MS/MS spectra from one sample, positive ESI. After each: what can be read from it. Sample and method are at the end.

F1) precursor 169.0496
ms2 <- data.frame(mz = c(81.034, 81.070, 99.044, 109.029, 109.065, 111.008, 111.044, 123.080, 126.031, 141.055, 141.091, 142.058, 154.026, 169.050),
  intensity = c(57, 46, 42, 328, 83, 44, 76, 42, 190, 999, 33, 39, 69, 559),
  ion = c("C5H5O+ loss of C3H4O3", "C6H9+ loss of C2O4", "C5H7O2+ loss of C3H2O2", "C6H5O2+ loss of C2H4O2", NA, "C5H3O3+ loss of C3H6O", "C6H7O2+ loss of C2H2O2", NA, "C6H6O3+•", "C7H9O3+ loss of CO", NA, NA, NA, "C8H9O4+ (precursor)"))
The ion is C8H9O4+. Confidence 1.00. RT 104 s.

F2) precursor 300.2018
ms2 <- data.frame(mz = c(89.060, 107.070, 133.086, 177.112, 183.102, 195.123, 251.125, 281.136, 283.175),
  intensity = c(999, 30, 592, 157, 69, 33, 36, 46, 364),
  ion = c("C4H9O2+", NA, NA, NA, "C10H15O3+ loss of C2H15NO4", NA, NA, NA, "C12H27O7+ loss of NH3"))
Best structure, with high confidence: Hexaethylene glycol, OCCOCCOCCOCCOCCOCCO (C12H26O7, [M+NH4]+). Confidence 0.93. RT 94 s.
Ranked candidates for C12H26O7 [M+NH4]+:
  Hexaethylene glycol, OCCOCCOCCOCCOCCOCCO (0.93)
  something else (0.07)

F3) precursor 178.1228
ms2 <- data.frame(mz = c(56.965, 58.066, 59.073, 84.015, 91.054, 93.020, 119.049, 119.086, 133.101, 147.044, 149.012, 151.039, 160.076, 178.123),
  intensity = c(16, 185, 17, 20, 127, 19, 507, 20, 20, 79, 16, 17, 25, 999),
  ion = c(NA, "C3H8N+ loss of C8H8O", NA, NA, "C7H7+ loss of C4H9NO", NA, "C8H7O+ loss of C3H9N", NA, NA, NA, NA, NA, NA, "C11H16NO+ (precursor)"))
The ion is C11H16NO+. Confidence 1.00. RT 105 s.
Ranked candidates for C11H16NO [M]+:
  (2-formylphenyl)methyl-trimethylazanium, C[N+](C)(C)Cc1ccccc1C=O (0.16)
  trimethyl(phenacyl)azanium, C[N+](C)(C)CC(=O)c1ccccc1 (0.09)
  (3-formylphenyl)methyl-trimethylazanium, C[N+](C)(C)Cc1cccc(C=O)c1 (0.06)
  something else (0.69)

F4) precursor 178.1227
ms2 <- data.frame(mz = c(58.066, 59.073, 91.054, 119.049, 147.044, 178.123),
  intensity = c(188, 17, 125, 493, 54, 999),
  ion = c("C3H8N+ loss of C8H8O", NA, "C7H7+ loss of C4H9NO", "C8H7O+ loss of C3H9N", NA, "C11H16NO+ (precursor)"))
The ion is C11H16NO+. Confidence 1.00. RT 95 s.
Ranked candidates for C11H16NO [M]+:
  (2-formylphenyl)methyl-trimethylazanium, C[N+](C)(C)Cc1ccccc1C=O (0.16)
  trimethyl(phenacyl)azanium, C[N+](C)(C)CC(=O)c1ccccc1 (0.09)
  (3-formylphenyl)methyl-trimethylazanium, C[N+](C)(C)Cc1cccc(C=O)c1 (0.06)
  something else (0.69)

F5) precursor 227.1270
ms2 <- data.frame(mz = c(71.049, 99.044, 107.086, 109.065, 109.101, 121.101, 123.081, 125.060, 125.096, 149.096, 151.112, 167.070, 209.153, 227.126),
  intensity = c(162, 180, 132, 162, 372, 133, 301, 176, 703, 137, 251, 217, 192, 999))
No confident match or formula. RT 97 s.

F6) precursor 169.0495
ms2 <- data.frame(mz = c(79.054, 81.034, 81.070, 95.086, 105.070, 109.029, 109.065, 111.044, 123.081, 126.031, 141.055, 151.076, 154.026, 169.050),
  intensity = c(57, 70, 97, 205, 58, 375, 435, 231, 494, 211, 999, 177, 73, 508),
  ion = c("C6H7+ loss of C2H2O4", "C5H5O+ loss of C3H4O3", "C6H9+ loss of C2O4", NA, NA, "C6H5O2+ loss of C2H4O2", NA, "C6H7O2+ loss of C2H2O2", NA, "C6H6O3+•", "C7H9O3+ loss of CO", NA, NA, "C8H9O4+ (precursor)"))
Ion C8H9O4+, likely [M+H]+ of C8H8O4; structure open. Confidence 0.97. RT 93 s.
Ranked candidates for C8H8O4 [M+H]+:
  2,6-Dimethoxyquinone, COC1=CC(=O)C=C(OC)C1=O (0.18)
  2,5-Dimethoxy-1,4-benzoquinone, COC1=CC(=O)C(OC)=CC1=O (0.14)
  4,5-dimethoxycyclohexa-3,5-diene-1,2-dione, COC1=CC(=O)C(=O)C=C1OC (0.05)
  3,5-dimethoxycyclohexa-3,5-diene-1,2-dione, COC1=CC(=O)C(=O)C(OC)=C1 (0.04)
  something else (0.59)

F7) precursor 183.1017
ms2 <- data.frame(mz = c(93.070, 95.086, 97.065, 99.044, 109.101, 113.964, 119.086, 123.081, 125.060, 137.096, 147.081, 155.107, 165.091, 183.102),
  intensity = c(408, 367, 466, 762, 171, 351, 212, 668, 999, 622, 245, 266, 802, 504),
  ion = c("C7H9+ loss of C3H6O3", "C7H11+ loss of C3H4O3", "C6H9O+ loss of C4H6O2", "C5H7O2+ loss of C5H8O", "C8H13+ loss of C2H2O3", NA, "C9H11+ loss of CH2O2 + H2O", NA, "C7H9O2+ loss of C3H6O", "C9H13O+ loss of CH2O2", "C10H11O+ loss of 2 H2O", "C9H15O2+ loss of CO", "C10H13O2+ loss of H2O", "C10H15O3+ (precursor)"))
The ion is C10H15O3+. Confidence 1.00. RT 98 s.

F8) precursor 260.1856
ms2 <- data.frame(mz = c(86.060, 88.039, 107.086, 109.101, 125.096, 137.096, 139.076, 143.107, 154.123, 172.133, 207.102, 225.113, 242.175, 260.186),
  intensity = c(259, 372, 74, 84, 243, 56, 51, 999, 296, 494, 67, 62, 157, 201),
  ion = c("C4H8NO+ loss of C9H18O3", "C3H6NO2+ loss of C10H20O2", "C8H11+ loss of C5H15NO4", "C8H13+ loss of C5H13NO4", NA, "C9H13O+ loss of C4H13NO3", "C8H11O2+ loss of C5H15NO2", "C8H15O2+ loss of C5H11NO2", "C9H16NO+ loss of C4H10O3", "C9H18NO2+ loss of C4H8O2", NA, NA, "C13H24NO3+ loss of H2O", "C13H26NO4+ (precursor)"))
The ion is C13H26NO4+. Confidence 0.99. RT 95 s.

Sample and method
Sample origin: Homo sapiens
MS platform: Q Exactive
Study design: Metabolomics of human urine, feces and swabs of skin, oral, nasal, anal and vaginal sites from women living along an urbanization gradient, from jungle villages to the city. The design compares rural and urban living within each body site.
Run details: extract: ethanol-water (9:1); clinical group: healthy; material: oral cavity; method: C18 positive ESI, Q Exactive
Title: Amerindians UrbanizationGradient
Tags: feces, urine, skin, urban
